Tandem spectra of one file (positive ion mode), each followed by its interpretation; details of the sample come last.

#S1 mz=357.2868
[95.0856,0.02] = C7H11+,
[112.0870,0.09] = C5H10N3+,
[113.0710,0.03] = C5H9N2O+,
[114.1025,0.03] = C5H12N3+,
[115.0866,0.11] = C5H11N2O+,
[116.0706,0.13] = C5H10NO2+,
[130.0975,0.03] = C5H12N3O+,
[158.0926,0.35] = C6H12N3O2+,
[175.1190,0.20] = C6H15N4O2+,
[200.2010,0.02] = C12H26NO+,
[297.2537,0.04] = C17H33N2O2+ (CH4N2O lost),
[298.2373,0.14] = C17H32NO3+ (CH5N3 lost),
[340.2598,0.13] = C18H34N3O3+ (NH3 lost),
[357.2863,1.00] = C18H37N4O3+ precursor
ID: C18H36N4O3, seen as [M+H]+. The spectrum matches Arg-C12:0, C(CCCCC)CCCCCC(=O)NC(CCCN=C(N)N)C(=O)O (MSI level 2). Chain, branch and double-bond positions are not determined. RT 4.2 min.

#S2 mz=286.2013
[76.0396,0.48] = C2H6NO2+,
[81.0701,0.20] = C6H9+,
[83.0857,0.07] = C6H11+,
[95.0856,1.00] = C7H11+,
[109.1013,0.27] = C8H13+,
[119.0856,0.09] = C9H11+,
[133.1012,0.05] = C10H13+,
[151.1482,0.17] = C11H19+,
[169.1588,0.27] = C11H21O+,
[175.1482,0.16] = C13H19+,
[193.1588,0.08] = C13H21O+ (C2H7NO3 lost),
[222.1855,0.07] = C14H24NO+ (CH2O2 + H2O lost),
[268.1907,0.19] = C15H26NO3+ (H2O lost),
[286.2011,0.30] = C15H28NO4+ precursor
ID: Ion formula C15H28NO4+; adduct and structure open. Class: Carboxylic acids and derivatives. Confidence 1.00. RT 4.4 min.

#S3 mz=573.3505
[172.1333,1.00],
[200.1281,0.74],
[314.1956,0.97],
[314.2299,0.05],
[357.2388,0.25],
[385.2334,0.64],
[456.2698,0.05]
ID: No confident match or formula. RT 4.4 min.

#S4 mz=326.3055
[81.0701,0.15] = C6H9+,
[83.0858,0.16] = C6H11+,
[95.0856,0.24] = C7H11+,
[97.1015,0.22] = C7H13+,
[109.1010,0.15] = C8H13+,
[123.1167,0.13] = C9H15+,
[170.1905,0.04] = C11H24N+,
[238.2165,0.11] = C15H28NO+ (C5H12O lost),
[266.2841,0.65] = C18H36N+ (C2H4O2 lost),
[308.2944,1.00] = C20H38NO+ (H2O lost)
ID: Ion formula C20H40NO2+; adduct and structure open. Confidence 1.00. RT 4.5 min.

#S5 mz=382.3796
[294.2789,1.00] = C19H36NO+ (C4H12N2 lost),
[311.3055,0.08] = C19H39N2O+ (C4H9N lost),
[365.3530,0.30] = C23H45N2O+ (NH3 lost),
[382.3795,0.40] = C23H48N3O+ precursor
ID: Likely formula C23H47N3O ([M+H]+, ion C23H48N3O+). Confidence 0.99. RT 4.5 min.

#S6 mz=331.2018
[98.9842,0.14],
[130.0651,0.06] = C9H8N+ indolylmethyl (quinolinium),
[146.0601,0.18] = C9H8NO+,
[159.0919,0.37] = C10H11N2+ tryptophan immonium,
[188.0707,1.00] = C11H10NO2+ (piece *C(Cc1c[nH]c2ccccc12)C(=O)O),
[205.0974,0.27] = C11H13N2O2+ (piece *NC(Cc1c[nH]c2ccccc12)C(=O)O),
[285.1956,0.06] = C18H25N2O+ (CH2O2 lost)
ID: [M+H]+, C19H26N2O3, CCCCCCCC(=O)NC(Cc1c[nH]c2ccccc12)C(=O)O, Trp-C8:0 [level 2] Regioisomers cannot be ruled out by MS2. RT 4.6 min.

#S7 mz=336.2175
[119.0491,0.07] = C8H7O+,
[123.0441,0.10] = C7H7O2+,
[136.0758,1.00] = C8H10NO+ tyrosine immonium,
[147.0440,0.08] = C9H7O2+,
[165.0548,0.63] = C9H9O3+ (piece *C(Cc1ccc(O)cc1)C(=O)O),
[182.0813,0.68] = C9H12NO3+ (piece *NC(Cc1ccc(O)cc1)C(=O)O)
ID: Level 2: C10:0 N-Acyl Tyrosine | C19H29NO4 | [M+H]+ | CCCCCCCCCC(=O)NC(Cc1ccc(O)cc1)C(=O)O Regioisomers cannot be ruled out by MS2. RT 4.6 min.

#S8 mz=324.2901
[264.2687,1.00] = C18H34N+ (C2H4O2 lost),
[265.2527,0.15] = C18H33O+ (C2H5NO lost),
[306.2791,0.08] = C20H36NO+ (H2O lost),
[324.2900,0.12] = C20H38NO2+ precursor
ID: Ion formula C20H38NO2+; adduct and structure open. Confidence 1.00. RT 4.7 min.

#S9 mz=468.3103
[86.0966,0.18] = C5H12N+,
[104.1070,0.75] = C5H14NO+,
[124.9999,0.09] = C2H6O4P+,
[184.0734,1.00] = C5H15NO4P+,
[285.2409,0.05],
[450.2982,0.11] = C22H45NO6P+ (H2O lost),
[468.3092,0.19] = C22H47NO7P+ precursor
ID: lysophosphatidylcholine; LPC 14:0; C22H46NO7P; [M+H]+. The spectrum gives chain length, not branching or attachment site. RT 4.8 min.

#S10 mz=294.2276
[87.0442,0.96] = C4H7O2+,
[97.1013,0.10] = C7H13+,
[101.0960,0.05] = C6H13O+,
[115.1119,1.00] = C7H15O+,
[117.0910,0.44] = C6H13O2+,
[173.1536,0.83] = C10H21O2+,
[249.2067,0.15] = C13H29O4+ (CH3NO lost),
[277.2010,0.22] = C14H29O5+ (NH3 lost)
ID: Likely formula C14H28O5 ([M+NH4]+, ion C14H32NO5+). Confidence 0.98. RT 4.9 min.
Chance of each structure for C14H28O5 [M+NH4]+: 9% 2-[2-(2-butoxypropoxy)propoxy]propyl formate, CCCCOC(C)COC(C)COC(C)COC=O; 7% CCCCOCC(C)OCC(C)OCC(C)OC=O (in silico); 3% CCCCOCCCOCCCOCCCOC=O (in silico); 3% 2-[2-(2-butan-2-yloxypropoxy)propoxy]propyl formate, CCC(C)OC(C)COC(C)COC(C)COC=O; 78% none of these

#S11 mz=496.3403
[86.0966,0.17] = C5H12N+,
[104.1071,0.82] = C5H14NO+,
[125.0000,0.07] = C2H6O4P+,
[184.0735,1.00] = C5H15NO4P+,
[478.3290,0.09] = C24H49NO6P+ (H2O lost),
[496.3407,0.17] = C24H51NO7P+ precursor
ID: [M+H]+ of LPC 16:0, C24H50NO7P (rule-based lipid annotation). RT 5.1 min.

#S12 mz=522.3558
[86.0966,0.22] = C5H12N+,
[104.1071,0.80] = C5H14NO+,
[124.9999,0.08] = C2H6O4P+,
[184.0735,1.00] = C5H15NO4P+,
[504.3456,0.08] = C26H51NO6P+ (H2O lost),
[522.3562,0.15] = C26H53NO7P+ precursor
ID: Level 3: LPC 18:1 | C26H52NO7P | [M+H]+. The chain is known only by its carbons and double bonds. RT 5.2 min.

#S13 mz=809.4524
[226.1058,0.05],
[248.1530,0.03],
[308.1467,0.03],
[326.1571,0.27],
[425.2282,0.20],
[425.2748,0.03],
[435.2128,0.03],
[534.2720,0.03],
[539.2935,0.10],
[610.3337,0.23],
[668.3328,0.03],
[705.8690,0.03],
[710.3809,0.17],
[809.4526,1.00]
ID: Unassigned. RT 5.2 min.

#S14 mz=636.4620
[81.0702,0.15] = C6H9+,
[83.0857,0.14] = C6H11+,
[95.0857,0.24] = C7H11+,
[97.1014,0.16] = C7H13+,
[109.1016,0.12] = C8H13+,
[123.1170,0.11] = C9H15+,
[270.2426,0.08] = C16H32NO2+,
[495.4420,1.00] = C31H59O4+
ID: Lipid: PE 28:0 (C33H66NO8P, [M+H]+). Only the total of carbons and double bonds is known. RT 5.2 min.

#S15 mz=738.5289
[81.0701,0.17] = C6H9+,
[83.0857,0.09] = C6H11+,
[95.0856,0.22] = C7H11+,
[97.1014,0.09] = C7H13+,
[109.1012,0.09] = C8H13+,
[111.1170,0.04] = C8H15+,
[121.1013,0.07] = C9H13+,
[299.2581,0.16] = C18H35O3+,
[549.4879,1.00] = C35H65O4+
ID: phosphatidylglycerol (or its isomer BMP); PG 32:1; C38H73O10P; [M+NH4]+. Only the total of carbons and double bonds is known. RT 5.2 min.

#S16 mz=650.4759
[81.0701,0.18] = C6H9+,
[83.0857,0.11] = C6H11+,
[85.1014,0.07] = C6H13+,
[95.0857,0.20] = C7H11+,
[97.1015,0.13] = C7H13+,
[109.1013,0.16] = C8H13+,
[111.1168,0.05] = C8H15+,
[123.1166,0.09] = C9H15+,
[509.4568,1.00] = C32H61O4+
ID: Fragments are those of a phosphatidylethanolamine. Mass fits PE 29:0, C34H68NO8P, as [M+H]+. RT 5.2 min.

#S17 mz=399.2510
[83.0857,0.34] = C6H11+,
[84.0810,0.04],
[98.9842,0.17] = H4O4P+,
[101.0962,0.36] = C6H13O+ (piece *CCOCCCC),
[116.0707,0.13],
[143.0106,0.20] = C2H8O5P+,
[199.0732,1.00] = C6H16O5P+,
[237.2218,0.05] = C16H29O+,
[299.1619,0.35] = C12H28O6P+ (piece *OP(=O)(OCCOCCCC)OCCOCCCC),
[311.3141,0.38],
[382.3856,0.11]
ID: C18H39O7P, seen as [M+H]+; assigned to Tri(butoxyethyl)phosphate, CCCCOCCOP(=O)(OCCOCCCC)OCCOCCCC. Class: Organic phosphoric acids and derivatives. Confidence 0.91. RT 5.3 min.
Chance of each structure for C18H39O7P [M+H]+: 91% Tri(butoxyethyl)phosphate, CCCCOCCOP(=O)(OCCOCCCC)OCCOCCCC; 9% none of these

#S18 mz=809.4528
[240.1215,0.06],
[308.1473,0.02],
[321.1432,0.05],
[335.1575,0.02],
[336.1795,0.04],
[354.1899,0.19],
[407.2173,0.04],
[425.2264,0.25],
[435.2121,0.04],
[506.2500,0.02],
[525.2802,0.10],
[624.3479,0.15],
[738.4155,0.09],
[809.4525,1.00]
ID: Not annotated. RT 5.3 min.

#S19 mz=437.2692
[175.1483,0.05] = C13H19+,
[205.0862,1.00] = C12H13O3+,
[215.1797,0.05] = C16H23+,
[233.1903,0.89] = C16H25O+,
[437.2687,0.23] = C28H37O4+ precursor
ID: Ion formula C28H37O4+; adduct and structure open. Confidence 0.91. RT 5.3 min.

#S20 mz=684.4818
[81.0701,0.13] = C6H9+,
[83.0858,0.09] = C6H11+,
[85.1014,0.09] = C6H13+,
[95.0856,0.17] = C7H11+,
[97.1014,0.13] = C7H13+,
[109.1014,0.10] = C8H13+,
[123.1169,0.11] = C9H15+,
[271.2274,0.04] = C16H31O3+,
[495.4410,1.00] = C31H59O4+
ID: phosphatidylglycerol (or its isomer BMP); PG 28:0; C34H67O10P; [M+NH4]+. Sum composition; the individual chains are not resolved. RT 5.3 min.

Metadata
Organism: Bacillus cereus
Instrument: Q Exactive
Preparation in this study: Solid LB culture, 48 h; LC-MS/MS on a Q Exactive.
Time: 48 h
Genotype: tasA mutant
Medium: LB agar
Strain: AH187
Title: Baccereus
